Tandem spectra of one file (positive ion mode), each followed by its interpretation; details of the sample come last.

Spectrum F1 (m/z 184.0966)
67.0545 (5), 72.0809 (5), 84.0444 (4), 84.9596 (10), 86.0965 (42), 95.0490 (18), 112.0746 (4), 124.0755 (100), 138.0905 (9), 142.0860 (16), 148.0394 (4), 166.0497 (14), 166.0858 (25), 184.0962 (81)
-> Composition C9H14NO3+; not identified further. Confidence 1.00. Observed at 0.6 min.
Annotated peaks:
- 67.0545: C5H7+ (C4H7NO3 lost)
- 72.0809: C4H10N+ (C5H4O3 lost)
- 86.0965: C5H12N+ (C4H2O3 lost)
- 95.0490: C6H7O+ (C3H7NO2 lost)
- 124.0755: C7H10NO+ (C2H4O2 lost)
- 138.0905: C8H12NO+ (CH2O2 lost)
- 142.0860: C7H12NO2+ (C2H2O lost)
- 166.0858: C9H12NO2+ (H2O lost)
- 184.0962: C9H14NO3+ precursor

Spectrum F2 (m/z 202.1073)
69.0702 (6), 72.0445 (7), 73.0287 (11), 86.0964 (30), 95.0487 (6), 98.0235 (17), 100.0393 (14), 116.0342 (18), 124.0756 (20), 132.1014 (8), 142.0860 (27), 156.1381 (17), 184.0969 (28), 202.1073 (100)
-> Composition C9H16NO4+; not identified further. Class: Organooxygen compounds. Confidence 1.00. Observed at 0.6 min.
Annotated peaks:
- 69.0702: C5H9+ (C4H7NO4 lost)
- 72.0445: C3H6NO+ (C6H10O3 lost)
- 73.0287: C3H5O2+ (C6H11NO2 lost)
- 86.0964: C5H12N+ (C4H4O4 lost)
- 95.0487: C6H7O+ (C3H9NO3 lost)
- 98.0235: C4H4NO2+ (C5H12O2 lost)
- 100.0393: C4H6NO2+ (C5H10O2 lost)
- 116.0342: C4H6NO3+ (C5H10O lost)
- 124.0756: C7H10NO+ (C2H6O3 lost)
- 132.1014: C6H14NO2+ (C3H2O2 lost)
- 142.0860: C7H12NO2+ (C2H4O2 lost)
- 184.0969: C9H14NO3+ (H2O lost)
- 202.1073: C9H16NO4+ precursor

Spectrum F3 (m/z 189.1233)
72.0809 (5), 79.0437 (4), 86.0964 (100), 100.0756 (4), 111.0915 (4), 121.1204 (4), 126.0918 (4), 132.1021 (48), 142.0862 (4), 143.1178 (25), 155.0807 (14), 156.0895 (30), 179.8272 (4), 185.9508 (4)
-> C8H17N2O3+; most likely C8H16N2O3 as [M+H]+. No structure assigned. Class: Carboxylic acids and derivatives. Confidence 0.96. Observed at 0.6 min.
Possible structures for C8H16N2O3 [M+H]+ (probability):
- Gly-Ile, CCC(C)C(NC(=O)CN)C(=O)O 0.15
- Gly-Leu, CC(C)CC(NC(=O)CN)C(=O)O 0.12
- other 0.73
Annotated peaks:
- 72.0809: C4H10N+ (C4H7NO3 lost)
- 86.0964: C5H12N+ (C3H5NO3 lost)
- 111.0915: C6H11N2+ (C2H6O3 lost)
- 132.1021: C6H14NO2+ (C2H3NO lost)
- 143.1178: C7H15N2O+ (CH2O2 lost)
- 155.0807: C7H11N2O2+ (CH6O lost)

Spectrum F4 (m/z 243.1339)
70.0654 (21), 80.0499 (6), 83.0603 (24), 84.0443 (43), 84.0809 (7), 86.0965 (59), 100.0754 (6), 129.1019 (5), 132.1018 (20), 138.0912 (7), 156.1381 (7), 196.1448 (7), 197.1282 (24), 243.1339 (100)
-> Composition C11H19N2O4+; not identified further. Class: Carboxylic acids and derivatives. Confidence 1.00. Observed at 0.6 min.
Annotated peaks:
- 70.0654: C4H8N+ (C7H11NO4 lost)
- 80.0499: C5H6N+ (C6H13NO4 lost)
- 83.0603: C4H7N2+ (C7H12O4 lost)
- 84.0443: C4H6NO+ (C7H13NO3 lost)
- 84.0809: C5H10N+ (C6H9NO4 lost)
- 86.0965: C5H12N+ (C6H7NO4 lost)
- 100.0754: C5H10NO+ (C6H9NO3 lost)
- 129.1019: C6H13N2O+ (C5H6O3 lost)
- 132.1018: C6H14NO2+ (C5H5NO2 lost)
- 138.0912: C8H12NO+ (C3H7NO3 lost)
- 156.1381: C9H18NO+ (C2HNO3 lost)
- 197.1282: C10H17N2O2+ (CH2O2 lost)
- 243.1339: C11H19N2O4+ precursor

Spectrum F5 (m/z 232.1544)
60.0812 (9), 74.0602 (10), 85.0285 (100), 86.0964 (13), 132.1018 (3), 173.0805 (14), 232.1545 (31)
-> CAR 4:0, C11H22NO4, [M]+ (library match). Branching and the place of the chain on the backbone are not determined. Compound class: acylcarnitine. Observed at 0.6 min.
Annotated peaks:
- 60.0812: C3H10N+ (C8H12O4 lost)
- 85.0285: C4H5O2+ (C7H17NO2 lost)
- 173.0805: C8H13O4+ (C3H9N lost)
- 232.1545: C11H22NO4+ precursor

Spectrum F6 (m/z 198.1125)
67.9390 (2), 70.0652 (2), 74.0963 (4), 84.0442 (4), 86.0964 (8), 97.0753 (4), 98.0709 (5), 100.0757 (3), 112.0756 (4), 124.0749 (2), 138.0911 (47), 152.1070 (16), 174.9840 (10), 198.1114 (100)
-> Composition C10H16NO3+; not identified further. Confidence 1.00. Observed at 0.7 min.
Annotated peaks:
- 70.0652: C4H8N+ (C6H8O3 lost)
- 74.0963: C4H12N+ (C6H4O3 lost)
- 84.0442: C4H6NO+ (C6H10O2 lost)
- 86.0964: C5H12N+ (C5H4O3 lost)
- 100.0757: C5H10NO+ (C5H6O2 lost)
- 112.0756: C6H10NO+ (C4H6O2 lost)
- 124.0749: C7H10NO+ (C3H6O2 lost)
- 138.0911: C8H12NO+ (C2H4O2 lost)
- 152.1070: C9H14NO+ (CH2O2 lost)
- 198.1114: C10H16NO3+ precursor

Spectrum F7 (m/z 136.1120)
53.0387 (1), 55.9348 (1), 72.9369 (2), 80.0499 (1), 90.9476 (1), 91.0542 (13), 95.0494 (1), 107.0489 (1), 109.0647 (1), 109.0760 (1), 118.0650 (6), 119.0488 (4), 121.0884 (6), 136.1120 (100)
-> Composition C9H14N+; not identified further. Confidence 1.00. Observed at 0.7 min.
Annotated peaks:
- 53.0387: C4H5+ (C5H9N lost)
- 80.0499: C5H6N+ (C4H8 lost)
- 91.0542: C7H7+ (C2H7N lost)
- 121.0884: C8H11N+•
- 136.1120: C9H14N+ precursor

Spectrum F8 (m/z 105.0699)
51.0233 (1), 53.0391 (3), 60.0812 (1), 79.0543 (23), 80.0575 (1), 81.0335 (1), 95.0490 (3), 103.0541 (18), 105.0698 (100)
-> Composition C8H9+; not identified further. Confidence 1.00. Observed at 0.7 min.
Annotated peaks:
- 53.0391: C4H5+ (C4H4 lost)
- 79.0543: C6H7+ (C2H2 lost)
- 105.0698: C8H9+ precursor

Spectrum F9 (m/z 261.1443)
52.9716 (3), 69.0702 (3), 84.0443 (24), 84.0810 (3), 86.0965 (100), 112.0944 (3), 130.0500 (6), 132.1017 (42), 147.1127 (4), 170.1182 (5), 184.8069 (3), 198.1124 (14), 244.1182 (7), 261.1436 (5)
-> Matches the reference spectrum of gamma-Glutamylleucine. Formula C11H20N2O5, ion [M+H]+, structure CC(C)CC(N=C(O)CCC(N)C(=O)O)C(=O)O. Stereochemistry is not determined. Belongs to Carboxylic acids and derivatives. Observed at 0.9 min.
Annotated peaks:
- 84.0443: C4H6NO+ (C7H15NO4 lost)
- 86.0965: C5H12N+ (C6H9NO5 lost)
- 130.0500: C5H8NO3+ (C6H13NO2 lost)
- 132.1017: C6H14NO2+ (C5H7NO3 lost)
- 170.1182: C9H16NO2+ (C2H5NO3 lost)
- 198.1124: C10H16NO3+ (CH5NO2 lost)
- 244.1182: C11H18NO5+ (NH3 lost)
- 261.1436: C11H21N2O5+ precursor

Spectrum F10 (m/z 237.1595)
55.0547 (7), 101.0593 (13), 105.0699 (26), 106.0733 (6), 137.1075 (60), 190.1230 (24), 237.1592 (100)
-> Ion formula probably C13H21N2O2+. Confidence 0.52. Observed at 1.0 min.
Annotated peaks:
- 55.0547: C4H7+ (C9H14N2O2 lost)
- 101.0593: C5H9O2+ (C8H12N2 lost)
- 105.0699: C8H9+ (C5H12N2O2 lost)
- 137.1075: C8H13N2+ (C5H8O2 lost)
- 190.1230: C12H16NO+ (CH5NO lost)
- 237.1592: C13H21N2O2+ precursor

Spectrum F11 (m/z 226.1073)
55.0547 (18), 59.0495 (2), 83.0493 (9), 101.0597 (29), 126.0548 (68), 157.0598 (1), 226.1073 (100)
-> Ion formula probably C11H16NO4+. Confidence 0.63. Observed at 1.0 min.
Annotated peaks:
- 55.0547: C4H7+ (C7H9NO4 lost)
- 83.0493: C5H7O+ (C6H9NO3 lost)
- 101.0597: C5H9O2+ (C6H7NO2 lost)
- 126.0548: C6H8NO2+ (C5H8O2 lost)
- 226.1073: C11H16NO4+ precursor

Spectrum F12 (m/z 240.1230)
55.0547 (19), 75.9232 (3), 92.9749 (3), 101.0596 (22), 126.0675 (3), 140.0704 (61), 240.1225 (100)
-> Composition C12H18NO4+; not identified further. Confidence 0.99. Observed at 1.1 min.
Possible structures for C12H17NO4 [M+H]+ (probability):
- CCc1c(O)c(=O)ccn1CCCCC(=O)O (in silico) 0.17
- other 0.83
Annotated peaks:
- 55.0547: C4H7+ (C8H11NO4 lost)
- 101.0596: C5H9O2+ (C7H9NO2 lost)
- 140.0704: C7H10NO2+ (C5H8O2 lost)
- 240.1225: C12H18NO4+ precursor

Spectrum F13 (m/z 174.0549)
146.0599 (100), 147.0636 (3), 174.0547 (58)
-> C10H8NO2+; most likely C10H7NO2 as [M+H]+. No structure assigned. Confidence 0.98. Observed at 1.2 min.
Possible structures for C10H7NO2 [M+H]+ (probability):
- 2-quinolinecarboxylic acid, O=C(O)c1ccc2ccccc2n1 0.38
- N-Phenylmaleimide, O=C1C=CC(=O)N1c1ccccc1 0.05
- other 0.57
Annotated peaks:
- 146.0599: C9H8NO+ (CO lost)
- 174.0547: C10H8NO2+ precursor

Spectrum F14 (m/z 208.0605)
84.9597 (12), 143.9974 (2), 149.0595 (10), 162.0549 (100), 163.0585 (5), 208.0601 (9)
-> C10H10NO4+; most likely C10H9NO4 as [M+H]+. No structure assigned. Confidence 0.92. Observed at 1.8 min.
Annotated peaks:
- 149.0595: C9H9O2+ (CHNO2 lost)
- 162.0549: C9H8NO2+ (CH2O2 lost)
- 208.0601: C10H10NO4+ precursor

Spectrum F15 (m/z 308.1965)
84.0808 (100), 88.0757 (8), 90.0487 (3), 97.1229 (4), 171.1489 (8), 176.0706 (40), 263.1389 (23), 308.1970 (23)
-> Composition C16H26N3O3+; not identified further. Confidence 0.98. Observed at 2.1 min.
Annotated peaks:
- 84.0808: C5H10N+
- 88.0757: C4H10NO+
- 171.1489: C9H19N2O+ (C7H7NO2 lost)
- 176.0706: C10H10NO2+ (C6H16N2O lost)
- 263.1389: C14H19N2O3+ (C2H7N lost)
- 308.1970: C16H26N3O3+ precursor

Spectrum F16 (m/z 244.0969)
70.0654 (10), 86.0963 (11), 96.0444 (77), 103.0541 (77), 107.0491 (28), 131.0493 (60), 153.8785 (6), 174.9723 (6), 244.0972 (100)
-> Composition C14H14NO3+; not identified further. Class: Phenylpropanoic acids. Confidence 0.94. Observed at 2.2 min.
Possible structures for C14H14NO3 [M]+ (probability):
- 2-(3-hydroxypyridin-1-ium-1-yl)-3-phenylpropanoate, O=C(O)C(Cc1ccccc1)[n+]1cccc(O)c1 0.30
- other 0.70
Annotated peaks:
- 70.0654: C4H8N+ (C10H6O3 lost)
- 96.0444: C5H6NO+ (C9H8O2 lost)
- 103.0541: C8H7+ (C6H7NO3 lost)
- 107.0491: C7H7O+ (C7H7NO2 lost)
- 131.0493: C9H7O+ (C5H7NO2 lost)
- 244.0972: C14H14NO3+ precursor

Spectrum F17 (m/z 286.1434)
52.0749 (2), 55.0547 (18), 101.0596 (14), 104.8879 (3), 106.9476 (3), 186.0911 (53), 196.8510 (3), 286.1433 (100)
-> Composition C17H20NO3+; not identified further. Confidence 1.00. Observed at 2.2 min.
Annotated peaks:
- 55.0547: C4H7+
- 101.0596: C5H9O2+ (C12H11NO lost)
- 186.0911: C12H12NO+ (C5H8O2 lost)
- 286.1433: C17H20NO3+ precursor

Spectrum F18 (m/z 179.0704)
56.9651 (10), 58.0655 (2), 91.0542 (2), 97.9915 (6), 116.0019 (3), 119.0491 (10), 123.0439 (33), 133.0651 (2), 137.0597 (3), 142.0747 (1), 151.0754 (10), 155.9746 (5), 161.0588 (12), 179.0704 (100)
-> C10H11O3+; most likely C10H10O3 as [M+H]+. No structure assigned. Confidence 0.92. Observed at 2.2 min.
Possible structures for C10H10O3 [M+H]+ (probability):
- 5,6-dihydroxy-2-methyl-2,3-dihydroinden-1-one, CC1Cc2cc(O)c(O)cc2C1=O 0.17
- 3-(3,4-dihydroxyphenyl)-2-methylprop-2-enal, CC(C=O)=Cc1ccc(O)c(O)c1 0.04
- 6,7-dihydroxy-3,4-dihydro-2H-naphthalen-1-one, O=C1CCCc2cc(O)c(O)cc21 0.03
- other 0.76
Annotated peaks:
- 91.0542: C7H7+ (C3H4O3 lost)
- 119.0491: C8H7O+ (C2H4O2 lost)
- 123.0439: C7H7O2+ (C3H4O lost)
- 133.0651: C9H9O+ (CH2O2 lost)
- 137.0597: C8H9O2+ (C2H2O lost)
- 151.0754: C9H11O2+ (CO lost)
- 161.0588: C10H9O2+ (H2O lost)
- 179.0704: C10H11O3+ precursor

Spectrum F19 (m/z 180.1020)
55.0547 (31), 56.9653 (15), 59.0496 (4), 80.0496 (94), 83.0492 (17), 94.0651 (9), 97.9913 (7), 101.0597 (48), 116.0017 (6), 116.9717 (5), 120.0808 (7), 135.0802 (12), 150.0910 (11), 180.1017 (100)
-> Composition C10H14NO2+; not identified further. Confidence 1.00. Observed at 2.3 min.
Possible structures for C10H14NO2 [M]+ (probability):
- carboxybutylpyridinium, O=C(O)CCCC[n+]1ccccc1 0.29
- other 0.71
Annotated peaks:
- 55.0547: C4H7+ (C6H7NO2 lost)
- 59.0496: C3H7O+ (C7H7NO lost)
- 80.0496: C5H6N+ (C5H8O2 lost)
- 83.0492: C5H7O+ (C5H7NO lost)
- 94.0651: C6H8N+ (C4H6O2 lost)
- 101.0597: C5H9O2+ (C5H5N lost)
- 120.0808: C8H10N+ (C2H4O2 lost)
- 135.0802: C9H11O+ (CH3NO lost)
- 150.0910: C9H12NO+ (CH2O lost)
- 180.1017: C10H14NO2+ precursor

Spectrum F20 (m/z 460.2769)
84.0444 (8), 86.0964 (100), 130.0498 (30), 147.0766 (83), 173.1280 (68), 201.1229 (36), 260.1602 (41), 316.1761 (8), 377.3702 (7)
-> C20H38N5O7+; most likely C20H37N5O7 as [M+H]+. No structure assigned. Confidence 1.00. Observed at 2.4 min.
Annotated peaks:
- 84.0444: C4H6NO+
- 86.0964: C5H12N+
- 130.0498: C5H8NO3+
- 147.0766: C5H11N2O3+
- 173.1280: C8H17N2O2+
- 201.1229: C9H17N2O3+
- 260.1602: C11H22N3O4+
- 316.1761: C15H26NO6+ (C5H12N4O lost)

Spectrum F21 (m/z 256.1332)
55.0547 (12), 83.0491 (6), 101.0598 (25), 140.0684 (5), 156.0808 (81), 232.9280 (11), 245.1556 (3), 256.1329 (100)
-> C16H18NO2+; most likely C16H18NO2 as [M]+. No structure assigned. Class: Pyridines and derivatives. Confidence 0.95. Observed at 2.4 min.
Possible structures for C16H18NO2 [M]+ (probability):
- O=C(O)CCCC[n+]1ccc(-c2ccccc2)cc1 (in silico) 0.18
- O=C(O)CCCC[n+]1cccc(-c2ccccc2)c1 (in silico) 0.03
- other 0.79
Annotated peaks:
- 55.0547: C4H7+
- 83.0491: C5H7O+ (C11H11NO lost)
- 101.0598: C5H9O2+ (C11H9N lost)
- 156.0808: C11H10N+ (C5H8O2 lost)
- 256.1329: C16H18NO2+ precursor

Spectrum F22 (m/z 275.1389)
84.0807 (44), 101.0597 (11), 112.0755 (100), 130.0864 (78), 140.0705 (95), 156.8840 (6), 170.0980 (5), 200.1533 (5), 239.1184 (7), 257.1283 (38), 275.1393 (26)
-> C15H19N2O3+; most likely C15H18N2O3 as [M+H]+. No structure assigned. Confidence 0.96. Observed at 2.5 min.
Possible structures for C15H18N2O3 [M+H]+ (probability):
- O=C(O)CCCCNCC(=O)c1c[nH]c2ccccc12 (in silico) 0.10
- other 0.90
Annotated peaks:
- 84.0807: C5H10N+ (C10H9NO3 lost)
- 101.0597: C5H9O2+ (C10H10N2O lost)
- 112.0755: C6H10NO+ (C9H9NO2 lost)
- 130.0864: C6H12NO2+ (C9H7NO lost)
- 140.0705: C7H10NO2+ (C8H9NO lost)
- 239.1184: C15H15N2O+ (2 H2O lost)
- 257.1283: C15H17N2O2+ (H2O lost)
- 275.1393: C15H19N2O3+ precursor

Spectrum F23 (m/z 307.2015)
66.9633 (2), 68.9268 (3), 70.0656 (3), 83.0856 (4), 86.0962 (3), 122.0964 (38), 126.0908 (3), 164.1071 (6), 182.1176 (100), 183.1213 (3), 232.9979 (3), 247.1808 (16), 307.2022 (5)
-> Ion formula probably C17H27N2O3+. Confidence 0.51. Observed at 2.6 min.
Annotated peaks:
- 83.0856: C6H11+
- 122.0964: C8H12N+ (C9H15NO3 lost)
- 164.1071: C10H14NO+ (C7H13NO2 lost)
- 182.1176: C10H16NO2+ (C7H11NO lost)
- 247.1808: C15H23N2O+ (C2H4O2 lost)
- 307.2022: C17H27N2O3+ precursor

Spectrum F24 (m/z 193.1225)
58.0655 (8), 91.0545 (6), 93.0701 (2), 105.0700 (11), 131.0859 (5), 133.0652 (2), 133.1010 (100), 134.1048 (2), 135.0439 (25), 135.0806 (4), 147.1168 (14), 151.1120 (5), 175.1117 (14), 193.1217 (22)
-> Composition C12H17O2+; not identified further. Confidence 1.00. Observed at 2.6 min.
Annotated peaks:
- 91.0545: C7H7+ (C5H10O2 lost)
- 105.0700: C8H9+ (C4H8O2 lost)
- 131.0859: C10H11+ (C2H6O2 lost)
- 133.1010: C10H13+ (C2H4O2 lost)
- 135.0439: C8H7O2+ (C4H10 lost)
- 135.0806: C9H11O+ (C3H6O lost)
- 147.1168: C11H15+ (CH2O2 lost)
- 151.1120: C10H15O+ (C2H2O lost)
- 175.1117: C12H15O+ (H2O lost)
- 193.1217: C12H17O2+ precursor

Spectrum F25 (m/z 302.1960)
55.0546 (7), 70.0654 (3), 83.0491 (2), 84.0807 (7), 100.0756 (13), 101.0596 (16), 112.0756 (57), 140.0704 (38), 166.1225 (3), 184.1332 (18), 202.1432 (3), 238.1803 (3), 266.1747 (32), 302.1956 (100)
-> C15H28NO5+; most likely C15H27NO5 as [M+H]+. No structure assigned. Class: Fatty Acyls. Confidence 0.93. Observed at 2.6 min.
Annotated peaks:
- 55.0546: C4H7+
- 70.0654: C4H8N+
- 84.0807: C5H10N+
- 100.0756: C5H10NO+
- 101.0596: C5H9O2+
- 112.0756: C6H10NO+ (C9H18O4 lost)
- 140.0704: C7H10NO2+ (C8H18O3 lost)
- 166.1225: C10H16NO+ (C5H12O4 lost)
- 184.1332: C10H18NO2+ (C5H10O3 lost)
- 202.1432: C10H20NO3+ (C5H8O2 lost)
- 238.1803: C14H24NO2+ (CH2O2 + H2O lost)
- 266.1747: C15H24NO3+ (2 H2O lost)
- 302.1956: C15H28NO5+ precursor

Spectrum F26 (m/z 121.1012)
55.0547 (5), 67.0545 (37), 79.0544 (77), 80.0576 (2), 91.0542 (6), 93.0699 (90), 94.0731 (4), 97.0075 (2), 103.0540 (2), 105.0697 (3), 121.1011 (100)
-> Composition C9H13+; not identified further. Confidence 1.00. Observed at 2.7 min.
Annotated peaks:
- 55.0547: C4H7+ (C5H6 lost)
- 67.0545: C5H7+ (C4H6 lost)
- 79.0544: C6H7+ (C3H6 lost)
- 91.0542: C7H7+ (C2H6 lost)
- 93.0699: C7H9+ (C2H4 lost)
- 121.1011: C9H13+ precursor

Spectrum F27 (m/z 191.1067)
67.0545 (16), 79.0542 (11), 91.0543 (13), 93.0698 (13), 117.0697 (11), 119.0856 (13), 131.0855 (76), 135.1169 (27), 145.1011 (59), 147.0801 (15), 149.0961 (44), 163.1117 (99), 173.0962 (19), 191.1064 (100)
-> Composition C12H15O2+; not identified further. May be an in-source fragment. Confidence 1.00. Observed at 2.7 min.
Annotated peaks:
- 67.0545: C5H7+ (C7H8O2 lost)
- 79.0542: C6H7+ (C6H8O2 lost)
- 91.0543: C7H7+ (C5H8O2 lost)
- 93.0698: C7H9+ (C5H6O2 lost)
- 117.0697: C9H9+ (C3H6O2 lost)
- 119.0856: C9H11+ (C3H4O2 lost)
- 131.0855: C10H11+ (C2H4O2 lost)
- 135.1169: C10H15+ (C2O2 lost)
- 145.1011: C11H13+ (CH2O2 lost)
- 147.0801: C10H11O+ (C2H4O lost)
- 149.0961: C10H13O+ (C2H2O lost)
- 163.1117: C11H15O+ (CO lost)
- 173.0962: C12H13O+ (H2O lost)
- 191.1064: C12H15O2+ precursor

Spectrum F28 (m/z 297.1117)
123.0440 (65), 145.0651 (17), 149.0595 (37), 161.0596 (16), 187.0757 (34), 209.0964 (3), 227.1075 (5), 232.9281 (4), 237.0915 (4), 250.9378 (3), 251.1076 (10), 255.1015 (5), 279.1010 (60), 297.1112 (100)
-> Composition C18H17O4+; not identified further. Confidence 1.00. Observed at 2.7 min.
Annotated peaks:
- 123.0440: C7H7O2+ (C11H10O2 lost)
- 145.0651: C10H9O+ (C8H8O3 lost)
- 149.0595: C9H9O2+ (C9H8O2 lost)
- 161.0596: C10H9O2+ (C8H8O2 lost)
- 187.0757: C12H11O2+ (C6H6O2 lost)
- 209.0964: C15H13O+ (C3H4O3 lost)
- 227.1075: C15H15O2+ (C3H2O2 lost)
- 237.0915: C16H13O2+ (C2H4O2 lost)
- 255.1015: C16H15O3+ (C2H2O lost)
- 279.1010: C18H15O3+ (H2O lost)
- 297.1112: C18H17O4+ precursor

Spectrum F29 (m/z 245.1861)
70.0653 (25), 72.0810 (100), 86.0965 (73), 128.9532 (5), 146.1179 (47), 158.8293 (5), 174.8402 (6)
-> C12H25N2O3+; most likely C12H24N2O3 as [M+H]+. No structure assigned. Class: Carboxylic acids and derivatives. Confidence 0.98. Observed at 2.7 min.
Annotated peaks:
- 70.0653: C4H8N+ (C8H17NO3 lost)
- 72.0810: C4H10N+ (C8H15NO3 lost)
- 86.0965: C5H12N+ (C7H13NO3 lost)
- 146.1179: C7H16NO2+ (C5H9NO lost)

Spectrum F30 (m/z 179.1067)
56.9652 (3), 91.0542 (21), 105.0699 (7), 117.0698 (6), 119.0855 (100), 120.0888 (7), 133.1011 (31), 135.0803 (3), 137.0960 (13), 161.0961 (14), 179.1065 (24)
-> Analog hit: 3-hydroxy-4,6-nonadienoic acid | CCC=CC=CC(O)CC(=O)O | [M+H-H2O]+ | delta +26.0157 | +C2H2. Ion formula C11H15O2+. Likely change: C2H2 more (two carbons and a double bond). The formula is firmer than the structure. Observed at 2.7 min.
Annotated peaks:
- 91.0542: C7H7+ (C4H8O2 lost)
- 105.0699: C8H9+ (C3H6O2 lost)
- 117.0698: C9H9+ (C2H6O2 lost)
- 119.0855: C9H11+ (C2H4O2 lost)
- 133.1011: C10H13+ (CH2O2 lost)
- 135.0803: C9H11O+ (C2H4O lost)
- 137.0960: C9H13O+ (C2H2O lost)
- 161.0961: C11H13O+ (H2O lost)
- 179.1065: C11H15O2+ precursor

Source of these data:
Source: Rattus
Instrument: Q Exactive
Preparation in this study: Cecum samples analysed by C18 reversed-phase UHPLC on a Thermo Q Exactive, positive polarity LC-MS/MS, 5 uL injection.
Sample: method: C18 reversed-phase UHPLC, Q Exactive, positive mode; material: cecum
Study: SEED - Rat Cecum
Accession: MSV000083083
